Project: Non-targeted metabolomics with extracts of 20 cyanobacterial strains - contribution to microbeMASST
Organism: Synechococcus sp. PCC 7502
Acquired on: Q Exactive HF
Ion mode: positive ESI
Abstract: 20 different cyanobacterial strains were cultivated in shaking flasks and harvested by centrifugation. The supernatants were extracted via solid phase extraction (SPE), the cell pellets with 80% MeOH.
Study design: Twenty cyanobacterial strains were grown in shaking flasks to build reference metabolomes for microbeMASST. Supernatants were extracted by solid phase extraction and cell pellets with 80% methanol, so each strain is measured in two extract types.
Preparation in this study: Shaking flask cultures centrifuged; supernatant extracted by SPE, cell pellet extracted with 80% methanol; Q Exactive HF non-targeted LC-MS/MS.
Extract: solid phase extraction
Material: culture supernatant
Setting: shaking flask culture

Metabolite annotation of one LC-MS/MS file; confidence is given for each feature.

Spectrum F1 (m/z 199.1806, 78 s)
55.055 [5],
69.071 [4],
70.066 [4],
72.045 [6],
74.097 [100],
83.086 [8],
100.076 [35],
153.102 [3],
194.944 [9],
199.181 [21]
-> Ion C11H23N2O+, likely [M+H]+ of C11H22N2O; structure open. Likely class: Organic carbonic acids and derivatives. Confidence 0.95.
Candidates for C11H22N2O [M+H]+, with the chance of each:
3-cyclohexyl-1,1-diethylurea, CCN(CC)C(=O)NC1CCCCC1 0.20
none of these 0.80

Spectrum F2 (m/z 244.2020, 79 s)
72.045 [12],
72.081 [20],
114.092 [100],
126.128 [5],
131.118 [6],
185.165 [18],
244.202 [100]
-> Composition C12H26N3O2+; not identified further. Likely class: Carboxylic acids and derivatives. Confidence 1.00.

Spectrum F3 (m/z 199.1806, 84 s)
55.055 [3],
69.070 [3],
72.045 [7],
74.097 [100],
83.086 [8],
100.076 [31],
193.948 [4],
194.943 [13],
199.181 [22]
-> Ion C11H23N2O+, likely [M+H]+ of C11H22N2O; structure open. Likely class: Organic carbonic acids and derivatives. Confidence 0.95.
Candidates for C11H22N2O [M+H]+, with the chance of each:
3-cyclohexyl-1,1-diethylurea, CCN(CC)C(=O)NC1CCCCC1 0.20
none of these 0.80

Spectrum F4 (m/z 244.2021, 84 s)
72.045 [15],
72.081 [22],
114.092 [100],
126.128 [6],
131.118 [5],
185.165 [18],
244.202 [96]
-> Composition C12H26N3O2+; not identified further. Likely class: Carboxylic acids and derivatives. Confidence 1.00.

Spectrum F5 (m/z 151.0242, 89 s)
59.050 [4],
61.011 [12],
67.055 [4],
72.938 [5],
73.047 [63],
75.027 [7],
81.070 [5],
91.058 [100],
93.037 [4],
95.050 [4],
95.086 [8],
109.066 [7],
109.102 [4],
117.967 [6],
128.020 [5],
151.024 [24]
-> Unknown.

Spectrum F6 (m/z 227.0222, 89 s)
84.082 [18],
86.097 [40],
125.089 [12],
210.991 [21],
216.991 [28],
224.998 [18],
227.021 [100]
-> No annotation.

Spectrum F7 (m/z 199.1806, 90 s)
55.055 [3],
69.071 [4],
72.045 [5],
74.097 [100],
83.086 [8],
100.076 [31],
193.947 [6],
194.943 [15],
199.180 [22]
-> Ion C11H23N2O+, likely [M+H]+ of C11H22N2O; structure open. Likely class: Organic carbonic acids and derivatives. Confidence 0.95.
Candidates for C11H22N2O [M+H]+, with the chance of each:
3-cyclohexyl-1,1-diethylurea, CCN(CC)C(=O)NC1CCCCC1 0.20
none of these 0.80

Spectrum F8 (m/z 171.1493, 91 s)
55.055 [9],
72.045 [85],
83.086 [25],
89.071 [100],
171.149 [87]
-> Ion C9H19N2O+, likely [M+H]+ of C9H18N2O; structure open. Confidence 0.90.
Candidates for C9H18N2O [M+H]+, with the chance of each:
3-Cyclohexyl-1,1-dimethylurea, CN(C)C(=O)NC1CCCCC1 0.28
none of these 0.72

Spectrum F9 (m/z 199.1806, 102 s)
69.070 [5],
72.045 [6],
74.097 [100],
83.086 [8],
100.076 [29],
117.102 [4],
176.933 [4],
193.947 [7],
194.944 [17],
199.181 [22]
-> Ion C11H23N2O+, likely [M+H]+ of C11H22N2O; structure open. Likely class: Organic carbonic acids and derivatives. Confidence 0.94.
Candidates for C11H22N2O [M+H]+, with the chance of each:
3-cyclohexyl-1,1-diethylurea, CCN(CC)C(=O)NC1CCCCC1 0.20
none of these 0.80

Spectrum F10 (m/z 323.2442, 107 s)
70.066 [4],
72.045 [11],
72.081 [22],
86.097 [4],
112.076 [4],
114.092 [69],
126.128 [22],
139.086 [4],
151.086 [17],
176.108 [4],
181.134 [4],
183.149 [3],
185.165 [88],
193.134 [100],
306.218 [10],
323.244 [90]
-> Ion C17H31N4O2+, likely [M+H]+ of C17H30N4O2; structure open. Confidence 0.87.

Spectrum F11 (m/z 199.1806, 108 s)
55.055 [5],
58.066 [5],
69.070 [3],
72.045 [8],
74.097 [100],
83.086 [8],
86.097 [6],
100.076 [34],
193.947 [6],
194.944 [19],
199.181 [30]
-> Ion C11H23N2O+, likely [M+H]+ of C11H22N2O; structure open. Likely class: Organic carbonic acids and derivatives. Confidence 0.94.
Candidates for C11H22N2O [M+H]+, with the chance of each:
3-cyclohexyl-1,1-diethylurea, CCN(CC)C(=O)NC1CCCCC1 0.20
none of these 0.80

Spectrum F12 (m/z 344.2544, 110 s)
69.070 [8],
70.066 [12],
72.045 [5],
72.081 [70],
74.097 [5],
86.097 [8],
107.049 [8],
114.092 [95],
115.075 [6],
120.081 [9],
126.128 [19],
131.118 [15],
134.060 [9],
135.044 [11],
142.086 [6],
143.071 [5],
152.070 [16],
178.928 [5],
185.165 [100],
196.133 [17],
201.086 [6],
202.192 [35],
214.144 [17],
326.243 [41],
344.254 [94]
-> Ion C17H34N3O4+, likely [M+H]+ of C17H33N3O4; structure open. Likely class: Fatty Acyls. Confidence 0.98.

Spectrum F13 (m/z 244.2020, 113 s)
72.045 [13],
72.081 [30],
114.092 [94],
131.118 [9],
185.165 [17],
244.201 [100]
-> Composition C12H26N3O2+; not identified further. Likely class: Carboxylic acids and derivatives. Confidence 1.00.

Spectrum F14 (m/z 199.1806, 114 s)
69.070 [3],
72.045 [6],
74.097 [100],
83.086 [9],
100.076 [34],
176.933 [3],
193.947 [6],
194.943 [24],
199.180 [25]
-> Ion C11H23N2O+, likely [M+H]+ of C11H22N2O; structure open. Likely class: Organic carbonic acids and derivatives. Confidence 0.94.
Candidates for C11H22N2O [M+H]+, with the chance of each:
3-cyclohexyl-1,1-diethylurea, CCN(CC)C(=O)NC1CCCCC1 0.20
none of these 0.80

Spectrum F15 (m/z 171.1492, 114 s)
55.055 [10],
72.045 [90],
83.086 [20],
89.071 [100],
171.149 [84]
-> Ion C9H19N2O+, likely [M+H]+ of C9H18N2O; structure open. Confidence 0.90.
Candidates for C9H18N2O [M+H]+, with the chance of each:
3-Cyclohexyl-1,1-dimethylurea, CN(C)C(=O)NC1CCCCC1 0.28
none of these 0.72

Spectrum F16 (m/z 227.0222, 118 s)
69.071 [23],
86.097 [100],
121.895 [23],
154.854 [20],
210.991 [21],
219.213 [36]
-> No confident match or formula.

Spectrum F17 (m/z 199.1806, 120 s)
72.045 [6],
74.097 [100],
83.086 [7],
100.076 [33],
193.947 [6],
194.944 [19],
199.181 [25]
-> Ion C11H23N2O+, likely [M+H]+ of C11H22N2O; structure open. Likely class: Organic carbonic acids and derivatives. Confidence 0.94.
Candidates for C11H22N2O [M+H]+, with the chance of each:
3-cyclohexyl-1,1-diethylurea, CCN(CC)C(=O)NC1CCCCC1 0.20
none of these 0.80

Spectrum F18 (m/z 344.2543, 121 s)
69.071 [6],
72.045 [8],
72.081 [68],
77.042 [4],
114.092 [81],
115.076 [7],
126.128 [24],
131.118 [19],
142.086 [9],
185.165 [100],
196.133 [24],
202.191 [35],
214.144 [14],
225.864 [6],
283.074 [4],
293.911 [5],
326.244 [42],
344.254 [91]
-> Ion C17H34N3O4+, likely [M+H]+ of C17H33N3O4; structure open. Likely class: Fatty Acyls. Confidence 0.99.

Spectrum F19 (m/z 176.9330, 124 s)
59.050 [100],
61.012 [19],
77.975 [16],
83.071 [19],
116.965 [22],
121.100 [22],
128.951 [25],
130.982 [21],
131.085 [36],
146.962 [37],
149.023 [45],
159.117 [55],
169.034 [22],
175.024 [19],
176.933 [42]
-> Unassigned.

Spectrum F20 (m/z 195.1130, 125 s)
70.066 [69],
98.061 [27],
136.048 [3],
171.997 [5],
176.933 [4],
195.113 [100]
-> Ion C10H15N2O2+, likely [M+H]+ of C10H14N2O2; structure open. Confidence 0.91.
Candidates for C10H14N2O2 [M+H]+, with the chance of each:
O=C1C2CCCN2C(=O)C2CCCN12 0.43
none of these 0.57
